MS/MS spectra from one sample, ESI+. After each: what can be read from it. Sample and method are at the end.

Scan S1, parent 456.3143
[79.0544,932] "C6H7+"
[81.0701,1916] "C6H9+"
[87.0443,1697] "C4H7O2+"
[91.0543,1318] "C7H7+"
[93.0700,1455] "C7H9+"
[95.0856,2185] "C7H11+"
[98.0967,4338] "C6H12N+"
[105.0701,2032] "C8H9+"
[107.0856,2418] "C8H11+"
[109.0652,1113] "C7H9O+"
[109.1013,2324] "C8H13+"
[117.0701,1230] "C9H9+"
[119.0856,1948] "C9H11+"
[121.1011,1606] "C9H13+"
[123.0805,1383] "C8H11O+"
[123.1170,1091] "C9H15+"
[131.0856,2023] "C10H11+"
[133.1014,1158] "C10H13+"
[135.1171,810] "C10H15+"
[143.0854,925] "C11H11+"
[145.1011,1654] "C11H13+"
[147.0803,997] "C10H11O+"
[147.1167,1043] "C11H15+"
[149.1330,969] "C11H17+"
[155.0862,940] "C12H11+"
[156.1385,9999] "C9H18NO+"
[157.1017,1208] "C12H13+"
[159.0809,868] "C11H11O+"
[159.1172,1092] "C12H15+"
[161.0969,933] "C11H13O+"
[161.1335,834] "C12H17+"
[171.1166,1500] "C13H15+"
[183.1169,832] "C14H15+"
[189.1284,975] "C13H17O+"
[209.1326,992] "C16H17+"
[379.2273,1168]
Ion C25H46NO4S+; neutral C25H45NO4S, RDBE 4; structure open. It comes off at 654 s.

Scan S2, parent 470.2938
[79.0544,4924] "C6H7+"
[81.0702,5981] "C6H9+"
[87.0265,7333] "C4H7S+"
[91.0544,6708] "C7H7+"
[93.0700,6699] "C7H9+"
[95.0856,4580] "C7H11+"
[105.0699,5507] "C8H9+"
[107.0857,4926] "C8H11+"
[115.0213,4680] "C5H7OS+"
[117.0700,8871] "C9H9+"
[119.0858,6332] "C9H11+"
[121.1013,4348] "C9H13+"
[129.0701,3174] "C10H9+"
[131.0857,9999] "C10H11+"
[133.1012,4697] "C10H13+"
[135.1168,3452] "C10H15+"
[143.0858,3308] "C11H11+"
[145.1013,8363] "C11H13+"
[147.0475,4065] "C6H11O2S+"
[147.1166,2636] "C11H15+"
[157.1015,2976] "C12H13+"
[159.1172,7714] "C12H15+"
[161.0963,2500] "C11H13O+"
[161.1329,3093] "C12H17+"
[169.1013,2605] "C13H13+"
[171.1168,4555] "C13H15+"
[173.1327,7402] "C13H17+"
[185.1329,2976] "C14H17+"
[195.1168,2986] "C15H15+"
[199.1476,2697] "C15H19+"
[213.1275,2462] "C15H17O+"
[223.1489,2959] "C17H19+"
[265.1949,3051]
[283.2060,3723]
[315.2324,4663] "C21H31O2+"
[421.2407,5087] "C24H37O4S+ loss of CH7NO"
Best ion formula, uncertain: C25H44NO5S+. It comes off at 654 s.

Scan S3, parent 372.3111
[79.0545,3249] "C6H7+"
[81.0701,3632] "C6H9+"
[83.0860,725] "C6H11+"
[91.0543,1236] "C7H7+"
[93.0701,6557] "C7H9+"
[95.0857,4140] "C7H11+"
[105.0700,1633] "C8H9+"
[107.0857,4831] "C8H11+"
[109.1014,2651] "C8H13+"
[117.0700,1081] "C9H9+"
[119.0858,3025] "C9H11+"
[121.1014,6215] "C9H13+"
[125.0963,934] "C8H13O+"
[131.0857,1181] "C10H11+"
[133.1014,2486] "C10H13+"
[135.1171,6401] "C10H15+"
[137.0963,820] "C9H13O+"
[145.1014,2062] "C11H13+"
[147.1170,2746] "C11H15+"
[149.0963,745] "C10H13O+"
[149.1328,4411] "C11H17+"
[157.1014,695] "C12H13+"
[159.1172,2474] "C12H15+"
[161.1327,1523] "C12H17+"
[163.1118,668] "C11H15O+"
[163.1486,1587] "C12H19+"
[171.1171,928] "C13H15+"
[173.1326,1482] "C13H17+"
[175.1483,927] "C13H19+"
[185.1328,1362] "C14H17+"
[199.1484,832] "C15H19+"
[241.1955,1981] "C18H25+"
[259.2060,2278] "C18H27O+"
[291.2324,9999] "C19H31O2+ loss of C2H11NO2"
[305.2466,753]
[323.2585,1843] "C20H35O3+ loss of CH7NO"
The ion is C21H42NO4+. Likely class: Fatty Acyls. It comes off at 655 s.

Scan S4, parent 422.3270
[79.0545,4682] "C6H7+"
[81.0702,6137] "C6H9+"
[91.0543,7309] "C7H7+"
[93.0700,8158] "C7H9+"
[95.0857,5712] "C7H11+"
[105.0700,6318] "C8H9+"
[107.0856,4316] "C8H11+"
[109.1013,2344] "C8H13+"
[117.0700,9999] "C9H9+"
[119.0857,7475] "C9H11+"
[121.1014,4609] "C9H13+"
[127.1119,8036] "C8H15O+"
[129.0701,6420] "C10H9+"
[131.0857,8974] "C10H11+"
[133.1012,5112] "C10H13+"
[135.0807,2890] "C9H11O+"
[141.0700,2649] "C11H9+"
[143.0857,7123] "C11H11+"
[145.1013,6098] "C11H13+"
[147.1170,3501] "C11H15+"
[155.0857,2392] "C12H11+"
[157.1014,6093] "C12H13+"
[159.1171,3459] "C12H15+"
[161.1325,2966] "C12H17+"
[169.1014,4296] "C13H13+"
[171.1170,5356] "C13H15+"
[173.1328,3540] "C13H17+"
[181.1014,2386] "C14H13+"
[183.1174,3562] "C14H15+"
[185.1326,3630] "C14H17+"
[197.1328,2671] "C15H17+"
[199.1484,2888] "C15H19+"
[209.1329,2292] "C16H17+"
[213.1640,2832] "C16H21+"
[221.1328,2335] "C17H17+"
[267.2111,2279]
Likely formula C25H40O4 ([M+NH4]+, ion C25H44NO4+). It comes off at 659 s.

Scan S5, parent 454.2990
[79.0544,3774] "C6H7+"
[81.0700,4660] "C6H9+"
[85.0108,2130] "C4H5S+"
[87.0263,2695] "C4H7S+"
[91.0543,4523] "C7H7+"
[93.0700,4255] "C7H9+"
[95.0856,3711] "C7H11+"
[97.0108,2668] "C5H5S+"
[105.0700,3452] "C8H9+"
[107.0857,3911] "C8H11+"
[109.1014,2398] "C8H13+"
[111.0262,1947] "C6H7S+"
[113.0422,4343] "C6H9S+"
[115.0578,3532] "C6H11S+"
[117.0701,3237] "C9H9+"
[119.0855,4196] "C9H11+"
[121.1016,2729] "C9H13+"
[125.0424,2438] "C7H9S+"
[129.0697,2600] "C10H9+"
[131.0858,5341] "C10H11+"
[133.1015,2741] "C10H13+"
[135.0808,1581] "C9H11O+"
[137.0424,2206] "C8H9S+"
[143.0858,1990] "C11H11+"
[145.0680,1842] "C7H13OS+"
[145.1014,2029] "C11H13+"
[149.0962,2075] "C10H13O+"
[151.0582,1753] "C9H11S+"
[157.1015,1986] "C12H13+"
[159.1170,2365] "C12H15+"
[169.1013,1642] "C13H13+"
[193.1038,1883] "C12H17S+"
[199.1479,1621] "C15H19+"
[225.1308,3073] "C13H21OS+"
[373.2199,2954] "C23H33O2S+ loss of C2H11NO2"
[405.2466,9999] "C24H37O3S+ loss of CH7NO"
Best ion formula, uncertain: C25H44NO4S+. It comes off at 659 s.

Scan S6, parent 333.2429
[79.0546,1105] "C6H7+"
[81.0702,1981] "C6H9+"
[85.1014,9999] "C6H13+"
[89.0599,7524]
[91.0544,2069] "C7H7+"
[93.0700,1726] "C7H9+"
[95.0856,1459] "C7H11+"
[99.0442,6352] "C5H7O2+"
[101.0599,980] "C5H9O2+"
[105.0702,936] "C8H9+"
[107.0857,953] "C8H11+"
[117.0700,3091] "C9H9+"
[117.0910,2257] "C6H13O2+"
[119.0856,1332] "C9H11+"
[121.1010,1197] "C9H13+"
[129.0701,1516] "C10H9+"
[131.0706,3628] "C6H11O3+"
[131.0855,2256] "C10H11+"
[133.0860,1383]
[133.1011,973] "C10H13+"
[135.0804,1334] "C9H11O+"
[143.0857,1595] "C11H11+"
[145.1016,1753] "C11H13+"
[151.0966,3242]
[157.1013,1283] "C12H13+"
[159.1172,1572] "C12H15+"
[161.0963,1160] "C11H13O+"
[169.1009,983] "C13H13+"
[171.1171,1111] "C13H15+"
[173.1324,1112] "C13H17+"
[177.1275,1021] "C12H17O+"
[181.1013,1130] "C14H13+"
[195.1170,980]
[201.1275,956] "C14H17O+"
[301.2172,989] "C20H29O2+ loss of CH4O"
[333.2419,2406] "precursor"
The ion is C21H33O3+. It comes off at 660 s.

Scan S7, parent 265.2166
[79.0544,1988] "C6H7+"
[81.0701,9999] "C6H9+"
[85.0648,790] "C5H9O+"
[91.0542,835] "C7H7+"
[93.0700,3454] "C7H9+"
[95.0857,7861] "C7H11+"
[97.1014,737] "C7H13+"
[99.0803,572] "C6H11O+"
[105.0700,863] "C8H9+"
[107.0858,2878] "C8H11+"
[109.1013,4253] "C8H13+"
[117.0698,929] "C9H9+"
[119.0853,617] "C9H11+"
[121.1012,3581] "C9H13+"
[123.1170,3857] "C9H15+"
[131.0854,2007] "C10H11+"
[133.1015,1758] "C10H13+"
[135.0808,808] "C9H11O+"
[135.1169,3928] "C10H15+"
[137.0963,823] "C9H13O+"
[137.1326,1581] "C10H17+"
[145.1013,1634] "C11H13+"
[147.1164,623] "C11H15+"
[149.0962,1380] "C10H13O+"
[149.1326,3181] "C11H17+"
[159.1169,2065]
[161.1323,771] "C12H17+"
[163.1119,1359] "C11H15O+"
[173.1327,1159]
[177.1275,928] "C12H17O+ loss of C5H12O"
[189.1632,909] "C14H21+ loss of C3H8O2"
[191.1801,1792] "C14H23+ loss of C3H6O2"
[205.1948,998] "C15H25+ loss of C2H4O2"
[215.1797,4355] "C16H23+ loss of CH6O2"
[233.1906,2932] "C16H25O+ loss of CH4O"
[265.2176,4231] "precursor"
The ion is C17H29O2+. Likely class: Fatty Acyls. It comes off at 662 s.

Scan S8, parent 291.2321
[79.0545,2268] "C6H7+"
[81.0701,3164] "C6H9+"
[83.0857,728] "C6H11+"
[91.0543,1257] "C7H7+"
[93.0700,4743] "C7H9+"
[95.0856,3235] "C7H11+"
[105.0699,1633] "C8H9+"
[107.0856,3508] "C8H11+"
[109.1014,2439] "C8H13+"
[119.0857,2125] "C9H11+"
[121.1013,5673] "C9H13+"
[123.1173,734] "C9H15+"
[131.0858,806] "C10H11+"
[133.1012,2203] "C10H13+"
[135.0805,568] "C9H11O+"
[135.1170,4338] "C10H15+"
[145.1014,922] "C11H13+"
[147.1170,2119] "C11H15+"
[149.0962,1058] "C10H13O+"
[149.1327,3691] "C11H17+"
[157.1010,693] "C12H13+"
[159.1169,875] "C12H15+"
[161.1328,1760] "C12H17+"
[163.1122,816] "C11H15O+"
[163.1483,3081] "C12H19+"
[171.1171,861]
[173.1322,662] "C13H17+"
[175.1122,699] "C12H15O+"
[175.1482,1924] "C13H19+"
[177.1641,638] "C13H21+"
[185.1332,646]
[217.1951,1042] "C16H25+ loss of C3H6O2"
[235.1699,742] "C15H23O2+ loss of C4H8"
[241.1952,2378] "C18H25+ loss of CH6O2"
[259.2057,2427] "C18H27O+ loss of CH4O"
[291.2321,9999] "precursor"
The ion is C19H31O2+. It comes off at 664 s.

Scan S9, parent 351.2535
[79.0544,561] "C6H7+"
[81.0701,662] "C6H9+"
[85.0649,415] "C5H9O+"
[93.0700,1030] "C7H9+"
[95.0857,644] "C7H11+"
[97.0650,871] "C6H9O+"
[107.0857,1290] "C8H11+"
[109.1011,520] "C8H13+"
[121.1010,635] "C9H13+"
[135.1169,4065] "C10H15+"
[139.1119,449] "C9H15O+"
[145.1012,458] "C11H13+"
[151.1120,1263] "C10H15O+"
[153.1276,1957] "C10H17O+"
[163.1119,1092] "C11H15O+"
[165.0912,6191] "C10H13O2+"
[177.1276,1721] "C12H17O+"
[181.1227,544] "C11H17O2+"
[193.1227,899] "C12H17O2+"
[231.1593,3923] "C12H23O4+"
[235.1693,1351] "C15H23O2+"
[263.2009,9999] "C17H27O2+ loss of C4H8O2"
[291.2326,836] "C19H31O2+ loss of C2H4O2"
[319.2271,6972] "C20H31O3+ loss of CH4O"
[351.2554,1391] "precursor"
Likely formula C21H34O4 ([M+H]+, ion C21H35O4+). It comes off at 666 s.

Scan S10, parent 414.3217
[84.0446,4384] "C4H6NO+"
[98.0602,2330] "C5H8NO+"
[116.0708,5483] "C5H10NO2+"
[144.0657,9999] "C6H10NO3+"
[158.0814,2900] "C7H12NO3+"
[159.0654,786] "C7H11O4+"
[176.0920,5605] "C7H14NO4+"
The ion is C23H44NO5+. Likely class: Carboxylic acids and derivatives. It comes off at 668 s.

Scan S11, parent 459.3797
[84.0446,2595] "C4H6NO+"
[98.0602,2236] "C5H8NO+"
[116.0708,4846] "C5H10NO2+"
[144.0657,9999] "C6H10NO3+"
[158.0815,3159] "C7H12NO3+"
[159.0653,618] "C7H11O4+"
[176.0921,6845] "C7H14NO4+"
[382.2940,831]
[414.3220,2722] "C23H44NO5+ loss of C2H7N"
Likely formula C25H47NO5 ([M+NH4]+, ion C25H51N2O5+). It comes off at 669 s.

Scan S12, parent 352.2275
[81.0701,310] "C6H9+"
[95.0856,406] "C7H11+"
[109.1014,226] "C8H13+"
[222.1289,263] "C16H16N+"
[236.1441,485] "C17H18N+"
[249.1506,175]
[250.1594,180] "C18H20N+"
[275.1803,157] "C21H23+ loss of C2H7NO2"
[277.1831,243]
[292.2065,2646] "C21H26N+ loss of C2H4O2"
[310.2169,1322] "C21H28NO+ loss of C2H2O"
[335.2941,176]
[338.2118,3901] "C22H28NO2+ loss of CH2"
[352.2277,9999] "precursor"
Likely formula C23H29NO2 ([M+H]+, ion C23H30NO2+). It comes off at 670 s.

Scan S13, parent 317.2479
[79.0545,1864] "C6H7+"
[81.0701,3774] "C6H9+"
[91.0543,2697] "C7H7+"
[93.0700,2888] "C7H9+"
[95.0856,3088] "C7H11+"
[105.0700,2502] "C8H9+"
[107.0856,2313] "C8H11+"
[109.1013,2251] "C8H13+"
[117.0700,1345] "C9H9+"
[119.0857,3542] "C9H11+"
[121.1013,3320] "C9H13+"
[123.1170,1236] "C9H15+"
[131.0857,2107] "C10H11+"
[133.1013,3947] "C10H13+"
[135.1170,2837] "C10H15+"
[145.1014,1745] "C11H13+"
[147.1169,3017] "C11H15+"
[149.0962,1376] "C10H13O+"
[149.1326,1371] "C11H17+"
[159.1170,1722] "C12H15+"
[161.1327,2968] "C12H17+"
[163.1120,923] "C11H15O+"
[171.1169,913] "C13H15+"
[173.1326,1791] "C13H17+"
[175.1123,848] "C12H15O+"
[175.1483,2158] "C13H19+"
[183.1170,1355]
[187.1483,1305] "C14H19+"
[189.1640,1095] "C14H21+"
[201.1274,856]
[201.1641,1238] "C15H21+"
[243.2110,1061]
[257.1903,1044] "C18H25O+ loss of C3H8O"
[267.2108,2314] "C20H27+ loss of CH6O2"
[285.2216,2573] "C20H29O+ loss of CH4O"
[317.2479,9999] "precursor"
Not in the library, but it fragments like FA 20:5 offset by +14.0157 = +CH2. That gives C21H32O2 ([M+H]+). Reads as one more CH2 (methylated form or homolog). The link is tentative. It comes off at 670 s.

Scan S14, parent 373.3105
[79.0546,2856] "C6H7+"
[81.0700,5297] "C6H9+"
[83.0492,1078] "C5H7O+"
[83.0855,1169] "C6H11+"
[91.0542,1050] "C7H7+"
[93.0701,5082] "C7H9+"
[95.0857,5873] "C7H11+"
[105.0700,3564] "C8H9+"
[106.0864,1367]
[107.0857,9999] "C8H11+"
[109.1013,8900] "C8H13+"
[119.0857,5995] "C9H11+"
[121.1013,5390] "C9H13+"
[123.1170,2820] "C9H15+"
[125.0962,4709] "C8H13O+"
[129.0915,1215] "C7H13O2+"
[133.1013,3403] "C10H13+"
[135.1171,3728] "C10H15+"
[137.0962,1283] "C9H13O+"
[145.1015,3056] "C11H13+"
[147.1170,4035] "C11H15+"
[149.1329,1634] "C11H17+"
[157.1010,1330] "C12H13+"
[159.1173,4179] "C12H15+"
[161.1327,3000] "C12H17+"
[163.1123,1246] "C11H15O+"
[171.1168,1402] "C13H15+"
[173.1329,2710] "C13H17+"
[185.1329,1014] "C14H17+"
[187.1490,1177] "C14H19+"
[197.1325,1412] "C15H17+"
[213.1639,1175] "C16H21+"
[215.1794,3210] "C16H23+"
[315.1551,1258]
[315.1901,1208]
[355.3014,1222]
The ion is C25H41O2+. It comes off at 671 s.

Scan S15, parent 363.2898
[81.0701,456] "C6H9+"
[95.0856,452] "C7H11+"
[107.0857,412] "C8H11+"
[119.0857,512] "C9H11+"
[133.1014,515] "C10H13+"
[191.1433,608] "C13H19O+"
[303.2686,3300] "C21H35O+ loss of C2H4O2"
[331.2635,9999] "C22H35O2+ loss of CH4O"
[363.2902,775] "precursor"
The ion is C23H39O3+. It comes off at 672 s.

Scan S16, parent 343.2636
[79.0545,1315] "C6H7+"
[81.0701,2213] "C6H9+"
[91.0543,2228] "C7H7+"
[93.0700,2829] "C7H9+"
[95.0857,2085] "C7H11+"
[105.0700,2031] "C8H9+"
[107.0856,1959] "C8H11+"
[109.1013,1976] "C8H13+"
[117.0700,1653] "C9H9+"
[119.0856,2369] "C9H11+"
[121.1014,2944] "C9H13+"
[129.0697,890] "C10H9+"
[131.0856,3071] "C10H11+"
[133.1012,2710] "C10H13+"
[135.0807,1219] "C9H11O+"
[135.1170,1732] "C10H15+"
[143.0855,899] "C11H11+"
[145.1012,2441] "C11H13+"
[147.1170,1849] "C11H15+"
[149.1329,1238] "C11H17+"
[157.1012,997] "C12H13+"
[159.1167,2541] "C12H15+"
[161.1329,2010] "C12H17+"
[171.1170,1338] "C13H15+"
[173.1327,2002] "C13H17+"
[175.1487,1747] "C13H19+"
[183.1170,820] "C14H15+"
[185.1328,759] "C14H17+"
[187.1479,1113] "C14H19+"
[201.1644,1365] "C15H21+"
[215.1794,1193] "C16H23+"
[227.1797,868] "C17H23+"
[269.2263,1830] "C20H29+ loss of C3H6O2"
[293.2262,2206] "C22H29+ loss of CH6O2"
[311.2369,3034] "C22H31O+ loss of CH4O"
[343.2634,9999] "precursor"
The ion is C23H35O2+. Likely class: Fatty Acyls. It comes off at 676 s.

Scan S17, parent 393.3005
[81.0702,644] "C6H9+"
[93.0700,612] "C7H9+"
[95.0856,489] "C7H11+"
[107.0857,862] "C8H11+"
[109.0650,513] "C7H9O+"
[119.0858,406] "C9H11+"
[121.1013,467] "C9H13+"
[135.0805,1893] "C9H11O+"
[135.1170,441] "C10H15+"
[147.1171,621] "C11H15+"
[165.1278,558] "C11H17O+"
[177.1277,2280] "C12H17O+"
[191.1427,518] "C13H19O+"
[209.1540,510] "C13H21O2+"
[329.2478,471] "C22H33O2+ loss of C2H8O2"
[361.2743,9999] "C23H37O3+ loss of CH4O"
The ion is C24H41O4+. It comes off at 678 s.

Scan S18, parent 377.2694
[85.0650,1120] "C5H9O+"
[135.1170,829] "C10H15+"
[153.1277,592] "C10H17O+"
[191.1069,969] "C12H15O2+"
[231.1594,794] "C12H23O4+"
[261.1853,9999] "C17H25O2+"
[345.2430,1691] "C22H33O3+ loss of CH4O"
[377.2697,1130] "precursor"
The ion is C23H37O4+. It comes off at 679 s.

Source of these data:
Source given for the study: Ocean Environmental Samples
Mass spectrometer: Q Exactive
Run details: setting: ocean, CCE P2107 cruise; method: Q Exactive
Dataset: 220420 CCEP2107JA EnvMetabOrbi
